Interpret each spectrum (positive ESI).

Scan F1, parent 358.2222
strong (>30%): 225.1122 [C12H17O4+] 207.1017 309.1698 [C17H25O5+] 165.0912 [C10H13O2+] 57.0702 [C4H9+]
medium (5-30%): 323.1854 [C18H27O5+] 341.1958 [C18H29O6+] 179.1069 [C11H15O2+] 291.1590 [C17H23O4+] 183.0653 [C9H11O4+] 239.1279 [C13H19O4+] 221.1173 291.1956 211.0968 [C11H15O4+] 193.0862 [C11H13O3+] 209.1538 [C13H21O2+]
weak (<5%): 295.1905 [C17H27O4+] 161.0961 [C11H13O+] 220.0340
-> C18H32NO6+; most likely C18H28O6 as [M+NH4]+. No structure assigned. Estimated probability 0.97. tR 18.4 min.

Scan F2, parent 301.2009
strong (>30%): 269.1749 [C15H25O4+] 251.1645 [C15H23O3+]
medium (5-30%): 181.1588 [C12H21O+] 223.1695 [C14H23O2+] 195.1746 [C13H23O+] 283.1694 113.0597 [C6H9O2+] 286.0470 149.0961 [C10H13O+] 187.1481 [C14H19+] 241.1226 121.1011 [C9H13+] 233.1535 [C15H21O2+] 109.1013 [C8H13+] 111.0441 [C6H7O2+] 283.1328 255.1755 205.1593 [C14H21O+] 283.1905 [C16H27O4+] 215.1427 [C15H19O+] 125.0599 [C7H9O2+]
weak (<5%): 81.0700 [C6H9+]
-> C16H29O5+; most likely C16H28O5 as [M+H]+. No structure assigned. Estimated probability 0.90. tR 18.4 min.

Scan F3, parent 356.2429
strong (>30%): 90.0551 [C3H8NO2+] 242.1388 [C12H20NO4+] 189.1124 [C9H17O4+] 282.2068 [C16H28NO3+] 338.2327 [C19H32NO4+] 249.1850 [C16H25O2+]
medium (5-30%): 125.0962 [C8H13O+] 95.0856 [C7H11+] 193.1585 [C13H21O+] 123.0805 [C8H11O+] 356.2438 [C19H34NO5+ precursor] 175.1484 [C13H19+] 267.1958 [C16H27O3+] 307.1552 109.1013 [C8H13+] 81.0701 [C6H9+] 107.0857 [C8H11+] 203.1284 [C10H19O4+] 203.1795 [C15H23+] 97.1012 [C7H13+] 121.1013 [C9H13+] 289.1442
-> C19H34NO5+; most likely C19H33NO5 as [M+H]+. No structure assigned. Estimated probability 0.90. tR 18.4 min.

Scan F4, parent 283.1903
strong (>30%): 149.0962 [C10H13O+] 269.1748 [C15H25O4+] 251.1643 [C15H23O3+] 195.1746 [C13H23O+] 121.0649 [C8H9O+] 223.1119 223.1692 [C14H23O2+] 111.0441 [C6H7O2+]
medium (5-30%): 233.1534 [C15H21O2+] 121.1012 [C9H13+] 181.1586 [C12H21O+] 265.1805 [C16H25O3+] 95.0856 [C7H11+] 107.0857 [C8H11+] 109.1012 [C8H13+] 135.1170 [C10H15+] 187.1482 [C14H19+] 81.0700 [C6H9+] 205.1591 [C14H21O+] 145.1012 [C11H13+] 223.1329 [C13H19O3+] 205.1221 [C13H17O2+]
-> Ion formula C16H27O4+; adduct and structure open. Estimated probability 0.99. tR 18.4 min.

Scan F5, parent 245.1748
strong (>30%): 149.1326 [C11H17+] 167.1432 [C11H19O+] 245.1749 [C13H25O4+ precursor]
medium (5-30%): 177.1277 [C12H17O+] 199.1693 [C12H23O2+] 185.0964 115.0392 [C5H7O3+] 209.1535 [C13H21O2+] 227.1067 135.1169 [C10H15+] 157.1015 [C12H13+] 185.1325 107.0855 [C8H11+] 171.1169 93.0699 [C7H9+] 81.0699 [C6H9+] 199.1481 227.1435 195.1377 [C12H19O2+] 95.0856 [C7H11+] 217.1444 [C11H21O4+] 111.0804 [C7H11O+]
-> C13H25O4+; most likely C13H24O4 as [M+H]+. No structure assigned. Estimated probability 0.98. tR 18.5 min.

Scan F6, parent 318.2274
strong (>30%): 269.1749 [C15H25O4+]
medium (5-30%): 251.1646 [C15H23O3+] 283.1907 [C16H27O4+] 223.1693 [C14H23O2+] 195.1744 [C13H23O+] 111.0441 [C6H7O2+] 113.0597 [C6H9O2+] 269.1393 303.0460
weak (<5%): 95.0857 [C7H11+] 233.1543 [C15H21O2+]
-> Ion formula C16H32NO5+; adduct and structure open. Estimated probability 1.00. tR 18.5 min.

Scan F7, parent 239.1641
strong (>30%): 239.1644 [C14H23O3+ precursor] 221.1538 [C14H21O2+] 207.1381 [C13H19O2+]
medium (5-30%): 161.1326 [C12H17+] 179.1432 [C12H19O+] 95.0492 [C6H7O+] 189.1275 [C13H17O+] 119.0856 [C9H11+] 95.0856 [C7H11+] 97.0649 [C6H9O+] 147.1170 [C11H15+] 105.0700 [C8H9+] 163.1119 [C11H15O+] 81.0699 [C6H9+] 133.1013 [C10H13+] 137.0963 [C9H13O+] 185.1328 145.1013 [C11H13+] 211.1693 93.0700 [C7H9+] 107.0855 [C8H11+] 165.0912 [C10H13O2+]
-> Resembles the [M+H]+ spectrum of Methyl jasmonate (CCC=CCC1C(=O)CCC1CC(=O)OC, m/z 225.1485); the precursor differs by +CH2. Formula C14H22O3, [M+H]+. The scaffold is a hypothesis. tR 18.5 min.

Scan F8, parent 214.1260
strong (>30%): 214.1260 [C11H20NOS+ precursor] 102.0009 [C3H4NOS+]
medium (5-30%): 71.0856 [C5H11+] 57.0702 [C4H9+]
-> Best structure, with high confidence: Octhilinone, CCCCCCCCn1sccc1=O (C11H19NOS, [M+H]+). Estimated probability 0.96. tR 18.5 min.
Structure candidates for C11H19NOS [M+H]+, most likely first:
  Octhilinone, CCCCCCCCn1sccc1=O (96%)
  none of these (4%)

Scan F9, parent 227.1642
strong (>30%): 149.1326 [C11H17+] 153.1275 [C10H17O+] 109.1012 [C8H13+] 195.1381 [C12H19O2+] 209.1537 [C13H21O2+] 177.1275 [C12H17O+] 191.1431 [C13H19O+]
medium (5-30%): 121.1012 [C9H13+] 167.1431 [C11H19O+] 135.1169 [C10H15+] 107.0856 [C8H11+] 95.0856 [C7H11+] 133.1013 [C10H13+] 69.0699 [C5H9+] 57.0702 [C4H9+] 137.0962 173.1326 195.1018 111.0440 83.0856 [C6H11+] 227.1642 [C13H23O3+ precursor] 111.0805 [C7H11O+]
-> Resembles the [M+H]+ spectrum of Methyl jasmonate (CCC=CCC1C(=O)CCC1CC(=O)OC, m/z 225.1485); the precursor differs by +H2. Formula C13H22O3, [M+H]+. The link is tentative. tR 18.5 min.

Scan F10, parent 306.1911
strong (>30%): 115.0391 [C5H7O3+] 157.1225 [C9H17O2+] 125.0962 [C8H13O+] 143.1068 [C8H15O2+]
medium (5-30%): 203.1280 [C10H19O4+] 97.1014 [C7H13+] 187.0969 [C9H15O4+] 271.1694 161.0811 [C7H13O4+] 127.0754 [C7H11O2+] 83.0856 [C6H11+] 257.1389 [C13H21O5+] 289.1806 275.1495 [C13H23O6+] 288.1683 173.0810 [C8H13O4+] 289.1647 [C14H25O6+] 137.0600 [C8H9O2+] 111.0806 [C7H11O+] 129.0906 [C7H13O2+] 143.0704 [C7H11O3+] 129.0548 [C6H9O3+]
-> C14H28NO6+; most likely C14H24O6 as [M+NH4]+. No structure assigned. Estimated probability 0.92. tR 18.5 min.

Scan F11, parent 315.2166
strong (>30%): 201.1639 [C15H21+] 251.2005 [C16H27O2+] 219.1745 [C15H23O+] 191.1068 297.1856 237.1853 [C15H25O2+] 95.0857 [C7H11+] 109.1013 [C8H13+] 265.1800 [C16H25O3+] 121.1012 [C9H13+] 135.1170 [C10H15+] 81.0701 [C6H9+] 251.1281 255.1379 315.2164 [C17H31O5+ precursor] 223.1333 105.0336 [C7H5O+]
medium (5-30%): 139.0756 [C8H11O2+] 247.1702 [C16H23O2+] 145.1015 [C11H13+] 123.0806 [C8H11O+] 159.1170 [C12H15+]
-> C17H31O5+; most likely C17H30O5 as [M+H]+. No structure assigned. Estimated probability 0.92. tR 18.5 min.

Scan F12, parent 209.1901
strong (>30%): 209.1901 [C14H25O+ precursor]
medium (5-30%): 153.1275 [C10H17O+] 135.1169 [C10H15+] 133.1013 109.1012 [C8H13+] 125.0962 [C8H13O+] 149.1326 [C11H17+] 191.1431 173.1326 95.0856 [C7H11+] 107.0856 [C8H11+] 121.1013 [C9H13+] 151.1118 [C10H15O+] 149.0963 191.1794 [C14H23+] 85.0648 [C5H9O+] 85.1012 [C6H13+] 83.0855 [C6H11+] 167.1432 [C11H19O+] 93.0700 [C7H9+]
weak (<5%): 131.0855 123.1168 [C9H15+]
-> Ion formula C14H25O+; adduct and structure open. Estimated probability 1.00. tR 18.5 min.

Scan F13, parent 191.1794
strong (>30%): 135.1169 [C10H15+] 191.1795 [C14H23+ precursor] 121.1013 [C9H13+] 107.0856 [C8H11+]
medium (5-30%): 119.0856 [C9H11+] 149.1326 [C11H17+] 93.0699 [C7H9+] 83.0855 [C6H11+] 133.1013 [C10H13+] 59.0494 145.1012 69.0700 [C5H9+] 173.0962 131.0856 149.0962 173.1327 91.0543 [C7H7+] 105.0700 [C8H9+]
weak (<5%): 95.0856 [C7H11+] 109.1014 [C8H13+] 57.0702 [C4H9+] 163.1116
-> Ion formula C14H23+; adduct and structure open. Estimated probability 1.00. tR 18.6 min.

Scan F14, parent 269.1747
strong (>30%): 269.1750 [C15H25O4+ precursor] 209.1537 [C13H21O2+] 165.1638 [C12H21+] 251.1643 [C15H23O3+] 109.1012 [C8H13+] 163.1481 [C12H19+] 233.1535 [C15H21O2+] 123.1169 [C9H15+]
medium (5-30%): 167.0703 [C9H11O3+] 95.0856 [C7H11+] 139.0755 [C8H11O2+] 205.1586 [C14H21O+] 237.1486 [C14H21O3+] 153.0911 [C9H13O2+] 191.1433 [C13H19O+] 107.0856 [C8H11+] 121.1013 [C9H13+] 219.1380 [C14H19O2+] 71.0856 [C5H11+] 167.1068 [C10H15O2+] 125.0597 [C7H9O2+] 181.1585 [C12H21O+]
-> Ion formula C15H25O4+; adduct and structure open. Estimated probability 0.99. tR 18.6 min.

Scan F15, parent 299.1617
strong (>30%): 199.0730 [C6H16O5P+] 299.1626 [C12H28O6P+ precursor] 101.0962 [C6H13O+]
medium (5-30%): 57.0701 [C4H9+] 83.0855 [C6H11+] 143.0107 [C2H8O5P+] 55.0546 [C4H7+] 98.9841 [H4O4P+] 281.2122 249.1482 281.1533 253.1583 107.0855 121.1013 267.1588 217.1219 211.1480 221.1535 124.9999 203.1427 225.1274
weak (<5%): 225.0902
-> [M+H]+ of C12H27O6P. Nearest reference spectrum Bis(2-butoxyethyl) hydrogen phosphate, CCCCOCCOP(=O)(O)OCCOCCCC; the fit is partial, so an isomer is as likely. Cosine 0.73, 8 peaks. tR 18.6 min.

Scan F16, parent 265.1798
strong (>30%): 265.1799 [C16H25O3+ precursor]
medium (5-30%): 247.1694 [C16H23O2+] 205.1225 [C13H17O2+] 159.1169 [C12H15+] 233.1174 191.1067 [C12H15O2+] 145.1013 [C11H13+] 201.1638 [C15H21+] 173.0964
weak (<5%): 219.1743 [C15H23O+] 95.0857 [C7H11+] 247.1339 187.1121 [C13H15O+] 119.0857 [C9H11+] 233.1535 [C15H21O2+] 135.0802 [C9H11O+] 215.1067 173.1326 [C13H17+] 219.1378 [C14H19O2+] 163.1119 [C11H15O+] 149.0962 [C10H13O+] 107.0855 [C8H11+]
-> C16H25O3+; most likely C16H24O3 as [M+H]+. No structure assigned. Estimated probability 0.84. tR 18.6 min.

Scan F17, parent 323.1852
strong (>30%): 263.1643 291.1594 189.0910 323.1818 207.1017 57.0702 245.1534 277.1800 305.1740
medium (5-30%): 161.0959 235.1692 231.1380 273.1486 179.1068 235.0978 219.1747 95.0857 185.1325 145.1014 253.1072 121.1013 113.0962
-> Unknown. tR 18.7 min.

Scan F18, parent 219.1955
strong (>30%): 89.0598 107.0703 [C4H11O3+] 71.0856 [C5H11+] 57.0702 [C4H9+]
medium (5-30%): 187.0750 141.0005 159.1173 191.1069 159.0810 201.1648 173.0961 173.1328 201.0909
weak (<5%): 163.1123 145.1013
-> C12H27O3+; most likely C12H26O3 as [M+H]+. No structure assigned. Estimated probability 0.95. tR 18.7 min.

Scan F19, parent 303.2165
strong (>30%): 221.1537 [C14H21O2+] 253.1799 [C15H25O3+] 203.1434 [C14H19O+] 243.1381
medium (5-30%): 285.1491 285.1851 133.1011 [C10H13+] 175.1482 [C13H19+] 135.1168 [C10H15+] 121.1012 [C9H13+] 229.1229 95.0856 [C7H11+] 271.1330 285.2060 [C16H29O4+] 257.1536 185.1326 [C14H17+] 225.1272 189.1637 [C14H21+] 147.1169 [C11H15+] 119.0856 [C9H11+] 123.0804 [C8H11O+] 235.1694 [C15H23O2+]
-> C16H31O5+; most likely C16H30O5 as [M+H]+. No structure assigned. Estimated probability 0.91. tR 18.7 min.
Structure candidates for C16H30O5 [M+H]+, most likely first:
  Plakortether F, CCC(CC1(C)CC(CC)C(OC)O1)C(O)CC(=O)OC (14%)
  dimethyl 3-hydroxytetradecanedioate, COC(=O)CCCCCCCCCCC(O)CC(=O)OC (4%)
  none of these (82%)

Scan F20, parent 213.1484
strong (>30%): 135.1169 [C10H15+] 121.1012 [C9H13+] 95.0856 [C7H11+] 83.0856 [C6H11+] 149.1326 [C11H17+] 107.0856 [C8H11+] 181.1224 [C11H17O2+] 81.0699 [C6H9+] 195.1380 [C12H19O2+] 69.0700 [C5H9+] 97.1013 [C7H13+] 109.1012 [C8H13+] 163.1483 177.1637 153.1273 [C10H17O+] 93.0699 [C7H9+] 125.0962 [C8H13O+] 111.0805 [C7H11O+] 167.1432 [C11H19O+] 97.0649 [C6H9O+] 123.1168 [C9H15+] 181.1586
-> Ion formula C12H21O3+; adduct and structure open. Estimated probability 1.00. tR 18.7 min.

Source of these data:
Source given for the study: environmental samples
Sample: method: laboratory 24; material: algae extract 5% in marine DOM; extract: PPL solid-phase extraction
Study: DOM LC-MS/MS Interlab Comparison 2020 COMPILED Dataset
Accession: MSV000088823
